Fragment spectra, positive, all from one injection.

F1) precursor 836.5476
# tall (above 25% of base peak)
91.0545 [C7H7+], 93.0702 [C7H9+], 95.0856 [C7H11+], 105.0699 [C8H9+], 107.0857 [C8H11+], 109.1012 [C8H13+], 117.0700 [C9H9+], 119.0853 [C9H11+], 120.9662, 131.0856 [C10H11+], 184.0732 [C5H15NO4P+], 207.9980, 341.3057 [C21H41O3+], 651.5328
[M+H]+ of PS 40:6, C46H78NO10P. RT = 44.9 min

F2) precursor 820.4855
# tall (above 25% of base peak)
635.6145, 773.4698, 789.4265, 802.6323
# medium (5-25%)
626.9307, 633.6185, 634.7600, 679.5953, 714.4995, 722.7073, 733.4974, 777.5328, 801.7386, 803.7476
Unassigned. RT = 26.7 min

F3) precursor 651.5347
# tall (above 25% of base peak)
91.0545 [C7H7+], 93.0702 [C7H9+], 95.0858 [C7H11+], 97.1015 [C7H13+], 105.0701 [C8H9+], 107.0858 [C8H11+], 109.1014 [C8H13+], 117.0702 [C9H9+], 119.0858 [C9H11+], 123.1170 [C9H15+], 131.0857 [C10H11+], 133.1013 [C10H13+], 145.1015 [C11H13+], 651.5353 [C43H71O4+ (precursor)]
C43H71O4+; most likely C43H72O5 as [M+H-H2O]+. No structure assigned. Likely class: Glycerolipids. RT = 46.6 min

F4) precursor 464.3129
# tall (above 25% of base peak)
292.3005 [C20H38N+], 310.3111 [C20H40NO+]
# medium (5-25%)
390.2775 [C20H41NO4P+ loss of C3H6O2], 446.3038 [C23H45NO5P+ loss of H2O], 464.3139 [C23H47NO6P+ (precursor)]
# short (below 5%)
155.0107
[M+H]+ of LPE O-18:2, C23H46NO6P. RT = 21.1 min

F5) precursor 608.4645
# tall (above 25% of base peak)
104.1072 [C5H14NO+], 184.0734 [C5H15NO4P+]
# medium (5-25%)
590.4551 [C32H65NO6P+ loss of H2O], 608.4651 [C32H67NO7P+ (precursor)]
# short (below 5%)
258.1104, 425.3993
Level 3: LPC 24:0 | C32H66NO7P | [M+H]+. RT = 44.4 min

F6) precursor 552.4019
# tall (above 25% of base peak)
104.1072 [C5H14NO+], 184.0735 [C5H15NO4P+]
# medium (5-25%)
534.3918 [C28H57NO6P+ loss of H2O], 552.4022 [C28H59NO7P+ (precursor)]
# short (below 5%)
258.1104, 369.3368
Lipid: LPC 20:0 (C28H58NO7P, [M+H]+). The spectrum gives chain length, not branching or attachment site. RT = 28.0 min

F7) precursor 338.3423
# tall (above 25% of base peak)
303.3051 [C22H39+ loss of H2O + NH3], 321.3157 [C22H41O+ loss of NH3], 338.3422 [C22H44NO+ (precursor)]
# medium (5-25%)
95.0858 [C7H11+], 97.1015 [C7H13+], 109.1015 [C8H13+], 111.1171 [C8H15+], 114.0916 [C6H12NO+], 121.1014 [C9H13+], 128.1072 [C7H14NO+], 135.1171 [C10H15+], 142.1228 [C8H16NO+], 149.1327 [C11H17+], 163.1483 [C12H19+]
C22H44NO+; most likely C22H43NO as [M+H]+. No structure assigned. Likely class: Fatty Acyls. RT = 34.8 min

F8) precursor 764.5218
# tall (above 25% of base peak)
184.0735 [C5H15NO4P+], 623.5042 [C41H67O4+]
# medium (5-25%)
91.0545 [C7H7+], 93.0702 [C7H9+], 95.0859 [C7H11+], 105.0702 [C8H9+], 109.1015 [C8H13+], 117.0702 [C9H9+], 119.0858 [C9H11+], 131.0858 [C10H11+], 145.1014 [C11H13+], 239.2373 [C16H31O+], 313.2742 [C19H37O3+], 354.2795 [C24H36NO+]
Composition C43H75NO8P+; not identified further. Likely class: Glycerophospholipids. RT = 51.8 min

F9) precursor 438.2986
# tall (above 25% of base peak)
266.2851 [C18H36N+], 284.2957 [C18H38NO+]
# medium (5-25%)
364.2621 [C18H39NO4P+ loss of C3H6O2], 420.2884 [C21H43NO5P+ loss of H2O], 438.2988 [C21H45NO6P+ (precursor)]
# short (below 5%)
155.0107 [C3H8O5P+]
Lipid LPE O-16:1 (C21H44NO6P, [M+H]+), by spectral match. The chain is known only by its carbons and double bonds. (ether lysophosphatidylethanolamine). RT = 21.2 min

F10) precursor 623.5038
# tall (above 25% of base peak)
91.0545 [C7H7+], 93.0701 [C7H9+], 95.0858 [C7H11+], 105.0701 [C8H9+], 109.1014 [C8H13+], 117.0701 [C9H9+], 119.0857 [C9H11+], 123.1169 [C9H15+], 131.0857 [C10H11+], 133.1013 [C10H13+], 145.1013 [C11H13+], 623.5041 [C41H67O4+ (precursor)]
# medium (5-25%)
107.0858 [C8H11+], 159.1167 [C12H15+]
C41H67O4+; most likely C41H68O5 as [M+H-H2O]+. No structure assigned. Likely class: Glycerolipids. RT = 40.7 min

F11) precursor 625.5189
# tall (above 25% of base peak)
91.0546 [C7H7+], 93.0702 [C7H9+], 95.0859 [C7H11+], 97.1015 [C7H13+], 105.0702 [C8H9+], 107.0858 [C8H11+], 109.1016 [C8H13+], 119.0858 [C9H11+], 121.1015 [C9H13+], 131.0858 [C10H11+], 133.1015 [C10H13+], 135.1170 [C10H15+], 339.2903 [C21H39O3+], 625.5191 [C41H69O4+ (precursor)]
C41H69O4+; most likely C41H70O5 as [M+H-H2O]+. No structure assigned. Likely class: Glycerolipids. RT = 43.7 min

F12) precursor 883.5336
# tall (above 25% of base peak)
293.2262 [C22H29+], 311.2372 [C22H31O+], 313.2739 [C19H37O3+], 367.2619 [C18H40O5P+], 623.5031
# medium (5-25%)
95.0856 [C7H11+], 213.1641 [C16H21+], 227.1802 [C17H23+], 269.2263 [C20H29+], 283.2428 [C21H31+], 327.2339 [C22H31O2+], 385.2737, 641.5099, 796.4972
[M+H]+ of PI 38:6, C47H79O13P. RT = 38.8 min

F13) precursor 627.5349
# tall (above 25% of base peak)
91.0545 [C7H7+], 95.0858 [C7H11+], 105.0701 [C8H9+], 109.1015 [C8H13+], 119.0857 [C9H11+], 133.1013 [C10H13+], 203.1795 [C15H23+], 341.3054 [C21H41O3+], 627.5347 [C41H71O4+ (precursor)]
# medium (5-25%)
93.0701 [C7H9+], 97.1014 [C7H13+], 121.1013 [C9H13+], 123.1169 [C9H15+], 131.0858 [C10H11+]
C41H71O4+; most likely C41H72O5 as [M+H-H2O]+. No structure assigned. Likely class: Glycerolipids. RT = 47.2 min

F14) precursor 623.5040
# tall (above 25% of base peak)
91.0545 [C7H7+], 93.0701 [C7H9+], 95.0858 [C7H11+], 105.0701 [C8H9+], 107.0858 [C8H11+], 109.1015 [C8H13+], 117.0701 [C9H9+], 119.0858 [C9H11+], 123.1172 [C9H15+], 131.0857 [C10H11+], 133.1013 [C10H13+], 143.0859 [C11H11+], 145.1014 [C11H13+], 623.5041 [C41H67O4+ (precursor)]
C41H67O4+; most likely C41H68O5 as [M+H-H2O]+. No structure assigned. Likely class: Glycerolipids. RT = 39.7 min

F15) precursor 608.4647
# tall (above 25% of base peak)
104.1072 [C5H14NO+], 184.0734 [C5H15NO4P+]
# medium (5-25%)
590.4546 [C32H65NO6P+ loss of H2O], 608.4645 [C32H67NO7P+ (precursor)]
# short (below 5%)
95.0858, 258.1106
[M+H]+ of LPC 24:0, C32H66NO7P (rule-based lipid annotation). The spectrum gives chain length, not branching or attachment site. RT = 45.4 min

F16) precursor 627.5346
# tall (above 25% of base peak)
91.0546 [C7H7+], 95.0859 [C7H11+], 105.0702 [C8H9+], 109.1016 [C8H13+], 119.0858 [C9H11+], 341.3058 [C21H41O3+]
# medium (5-25%)
93.0702 [C7H9+], 97.1016 [C7H13+], 121.1016 [C9H13+], 123.1172 [C9H15+], 133.1015 [C10H13+], 203.1800 [C15H23+], 395.3171 [C24H43O4+], 627.5358 [C41H71O4+ (precursor)]
C41H71O4+; most likely C41H72O5 as [M+H-H2O]+. No structure assigned. Likely class: Glycerolipids. RT = 48.2 min

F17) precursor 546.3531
# tall (above 25% of base peak)
104.1072 [C5H14NO+], 487.2802 [C23H45NaO7P+ loss of C3H9N]
# medium (5-25%)
146.9820 [C2H5NaO4P+], 341.3055 [C21H41O3+]
# short (below 5%)
546.3527 [C26H54NNaO7P+ (precursor)]
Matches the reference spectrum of LPC 18:0: C26H54NO7P, ion [M+Na]+. Compound class: lysophosphatidylcholine. RT = 22.6 min

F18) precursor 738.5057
# tall (above 25% of base peak)
311.2584 [C19H35O3+], 597.4879 [C39H65O4+]
# medium (5-25%)
91.0545 [C7H7+], 93.0701 [C7H9+], 95.0858 [C7H11+], 105.0701 [C8H9+], 119.0858 [C9H11+], 121.1014 [C9H13+], 133.1013 [C10H13+], 135.1170 [C10H15+], 184.0734 [C5H15NO4P+], 203.1794 [C15H23+], 237.2215 [C16H29O+], 330.2794 [C22H36NO+]
Composition C41H73NO8P+; not identified further. Likely class: Glycerophospholipids. RT = 48.2 min

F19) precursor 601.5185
# tall (above 25% of base peak)
95.0858 [C7H11+], 109.1014 [C8H13+], 121.1014 [C9H13+], 601.5189 [C39H69O4+ (precursor)]
# medium (5-25%)
93.0701 [C7H9+], 97.1014 [C7H13+], 107.0858 [C8H11+], 123.1169 [C9H15+], 133.1015 [C10H13+], 135.1171 [C10H15+], 137.1327 [C10H17+], 149.1326 [C11H17+], 163.1481 [C12H19+], 265.2525 [C18H33O+]
C39H69O4+; most likely C39H70O5 as [M+H-H2O]+. No structure assigned. Likely class: Glycerolipids. RT = 43.3 min

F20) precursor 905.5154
# tall (above 25% of base peak)
283.0193 [C6H13NaO9P+]
# medium (5-25%)
623.5036, 645.4850
# short (below 5%)
95.0858, 203.0526, 265.0087 [C6H11NaO8P+], 415.2228, 663.4935
[M+Na]+ of PI 38:6, C47H79O13P. RT = 39.4 min

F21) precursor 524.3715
# tall (above 25% of base peak)
104.1072 [C5H14NO+], 184.0735 [C5H15NO4P+]
# medium (5-25%)
506.3610 [C26H53NO6P+ loss of H2O], 524.3719 [C26H55NO7P+ (precursor)]
# short (below 5%)
258.1103, 341.3056
[M+H]+ of LPC 18:0, C26H54NO7P (rule-based lipid annotation). RT = 23.8 min

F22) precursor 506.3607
# tall (above 25% of base peak)
125.0002 [C2H6O4P+], 163.0159 [C5H8O4P+], 447.2886 [C23H44O6P+ loss of C3H9N], 506.3615 [C26H53NO6P+ (precursor)]
# medium (5-25%)
181.0266 [C5H10O5P+], 184.0737 [C5H15NO4P+]
# short (below 5%)
95.0860, 97.1016, 109.1016, 123.1173, 166.0633, 267.2690, 311.2957, 448.2922
[M+H]+ of LPC O-18:2, C26H52NO6P; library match, given at the level the spectrum supports. Double-bond position and branching are not determined. Class: ether lysophosphatidylcholine. RT = 22.8 min

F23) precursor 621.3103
# tall (above 25% of base peak)
433.1544 [C19H31O7P2+], 509.1856 [C25H35O7P2+], 621.3115 [C33H51O7P2+ (precursor)]
# medium (5-25%)
215.1432 [C15H19O+], 223.0520 [C11H12O3P+], 271.2061 [C19H27O+], 279.1149 [C15H20O3P+], 335.1773 [C19H28O3P+], 453.1232 [C21H27O7P2+]
# short (below 5%)
147.1170 [C11H15+], 159.0806 [C11H11O+], 213.1637 [C16H21+], 243.1745 [C17H23O+], 377.0917 [C15H23O7P2+]
C33H51O7P2+; most likely C33H50O7P2 as [M+H]+. No structure assigned. Likely class: Benzene and substituted derivatives. RT = 35.1 min.
Structure candidates for C33H50O7P2 [M+H]+, most likely first: CC(C)(C)c1ccc(OP2OCC3(CO2)COP(=O)(Oc2ccc(C(C)(C)C)cc2C(C)(C)C)OC3)c(C(C)(C)C)c1: 0.30; CC(C)(C)c1ccc(OP2(=O)OCC3(CO2)COP(=O)(c2ccc(C(C)(C)C)cc2C(C)(C)C)OC3)c(C(C)(C)C)c1 (in silico): 0.04; something else: 0.66

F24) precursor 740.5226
# tall (above 25% of base peak)
313.2743 [C19H37O3+], 599.5040 [C39H67O4+]
# medium (5-25%)
91.0545 [C7H7+], 95.0858 [C7H11+], 105.0701 [C8H9+], 109.1015 [C8H13+], 119.0858 [C9H11+], 123.1171 [C9H15+], 133.1014 [C10H13+], 184.0734 [C5H15NO4P+], 203.1796 [C15H23+], 239.2374 [C16H31O+], 330.2798 [C22H36NO+], 367.2850 [C22H39O4+]
Composition C41H75NO8P+; not identified further. Likely class: Glycerophospholipids. RT = 52.0 min

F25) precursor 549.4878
# tall (above 25% of base peak)
95.0858 [C7H11+], 109.1014 [C8H13+], 549.4879 [C35H65O4+ (precursor)]
# medium (5-25%)
97.1014 [C7H13+], 107.0858 [C8H11+], 111.1170 [C8H15+], 121.1014 [C9H13+], 123.1170 [C9H15+], 135.1170 [C10H15+], 137.1327 [C10H17+], 149.1327 [C11H17+], 219.2108 [C16H27+], 237.2214 [C16H29O+], 239.2370 [C16H31O+]
C35H65O4+; most likely C35H66O5 as [M+H-H2O]+. No structure assigned. Likely class: Glycerolipids. RT = 40.1 min

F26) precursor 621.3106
# tall (above 25% of base peak)
621.3117 [C33H51O7P2+ (precursor)]
# medium (5-25%)
117.0103, 215.1433 [C15H19O+], 223.0523 [C11H12O3P+], 271.2062 [C19H27O+], 279.1152 [C15H20O3P+], 335.1776 [C19H28O3P+], 377.0920 [C15H23O7P2+], 433.1547 [C19H31O7P2+], 453.1236 [C21H27O7P2+], 509.1859 [C25H35O7P2+], 565.2530
# short (below 5%)
147.1172 [C11H15+], 159.0807 [C11H11O+]
C33H51O7P2+; most likely C33H50O7P2 as [M+H]+. No structure assigned. Likely class: Benzene and substituted derivatives. RT = 36.1 min.
Structure candidates for C33H50O7P2 [M+H]+, most likely first: CC(C)(C)c1ccc(OP2OCC3(CO2)COP(=O)(Oc2ccc(C(C)(C)C)cc2C(C)(C)C)OC3)c(C(C)(C)C)c1: 0.30; CC(C)(C)c1ccc(OP2(=O)OCC3(CO2)COP(=O)(c2ccc(C(C)(C)C)cc2C(C)(C)C)OC3)c(C(C)(C)C)c1 (in silico): 0.04; something else: 0.66

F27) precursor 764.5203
# tall (above 25% of base peak)
184.0735 [C5H15NO4P+], 337.2741 [C21H37O3+], 623.5042 [C41H67O4+]
# medium (5-25%)
91.0545 [C7H7+], 93.0702 [C7H9+], 95.0858 [C7H11+], 105.0702 [C8H9+], 109.1014 [C8H13+], 119.0858 [C9H11+], 121.1015 [C9H13+], 133.1014 [C10H13+], 203.1795 [C15H23+]
# short (below 5%)
107.0858 [C8H11+], 263.2372 [C18H31O+]
Composition C43H75NO8P+; not identified further. Likely class: Glycerophospholipids. RT = 49.5 min

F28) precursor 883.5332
# tall (above 25% of base peak)
283.0191, 311.2375 [C22H31O+], 313.2742 [C19H37O3+], 367.2624, 623.5020
# medium (5-25%)
227.1787, 269.2256, 284.0236, 285.0231, 293.2267 [C22H29+], 385.2728, 641.5125, 796.4965, 883.5287 [C47H80O13P+ (precursor)]
[M+H]+ of PI 38:6, C47H79O13P. RT = 39.8 min

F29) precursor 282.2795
# tall (above 25% of base peak)
95.0858 [C7H11+], 97.1014 [C7H13+], 111.1170 [C8H15+], 135.1170 [C10H15+], 149.1327 [C11H17+], 247.2421 [C18H31+ loss of H2O + NH3], 265.2528 [C18H33O+ loss of NH3], 282.2796 [C18H36NO+ (precursor)]
# medium (5-25%)
100.0759 [C5H10NO+], 109.1014 [C8H13+], 111.0807 [C7H11O+], 114.0916 [C6H12NO+], 121.1014 [C9H13+], 128.1072 [C7H14NO+]
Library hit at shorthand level: FA 18:1 amide | C18H35NO | [M+H]+. The chain is known only by its carbons and double bonds. Belongs to fatty acid amide. RT = 22.7 min

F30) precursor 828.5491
# tall (above 25% of base peak)
146.9820 [C2H5NaO4P+], 645.4855
# medium (5-25%)
184.0735, 305.9811, 623.5042, 769.4781 [C43H71NaO8P+ loss of C3H9N]
# short (below 5%)
441.2380, 513.2378 [C27H39NaO6P+], 646.4913
C46H80NNaO8P+; most likely C46H80NO8P as [M+Na]+. No structure assigned. Likely class: Glycerophospholipids. RT = 50.7 min

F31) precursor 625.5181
# tall (above 25% of base peak)
91.0545 [C7H7+], 93.0701 [C7H9+], 95.0857 [C7H11+], 105.0702 [C8H9+], 107.0858 [C8H11+], 109.1013 [C8H13+], 119.0857 [C9H11+], 121.1013 [C9H13+], 131.0856 [C10H11+], 133.1013 [C10H13+], 135.1170 [C10H15+], 339.2899 [C21H39O3+], 625.5179 [C41H69O4+ (precursor)]
# medium (5-25%)
117.0701 [C9H9+]
C41H69O4+; most likely C41H70O5 as [M+H-H2O]+. No structure assigned. Likely class: Glycerolipids. RT = 41.6 min

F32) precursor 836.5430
# tall (above 25% of base peak)
184.0733 [C5H15NO4P+], 651.5352
# medium (5-25%)
91.0545 [C7H7+], 93.0701 [C7H9+], 95.0858 [C7H11+], 97.1013 [C7H13+], 105.0700 [C8H9+], 109.1014 [C8H13+], 117.0701 [C9H9+], 119.0857 [C9H11+], 131.0857 [C10H11+], 133.1012 [C10H13+], 207.9982, 341.3053 [C21H41O3+]
[M+H]+ of PS 40:6, C46H78NO10P. RT = 50.1 min

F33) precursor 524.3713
# tall (above 25% of base peak)
104.1073 [C5H14NO+], 184.0736 [C5H15NO4P+]
# medium (5-25%)
506.3612 [C26H53NO6P+ loss of H2O], 524.3723 [C26H55NO7P+ (precursor)]
# short (below 5%)
258.1106, 341.3056
[M+H]+ of LPC 18:0, C26H54NO7P (rule-based lipid annotation). The spectrum gives chain length, not branching or attachment site. RT = 22.7 min

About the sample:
Sample origin: Mus musculus
Acquired on: LTQ Orbitrap Velos Pro
Study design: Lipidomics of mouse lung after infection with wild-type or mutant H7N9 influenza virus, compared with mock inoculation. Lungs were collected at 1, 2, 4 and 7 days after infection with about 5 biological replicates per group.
Run details: time: 2 days; material: lung; method: lipidomics LC-MS/MS positive mode, LTQ Orbitrap Velos Pro
Title: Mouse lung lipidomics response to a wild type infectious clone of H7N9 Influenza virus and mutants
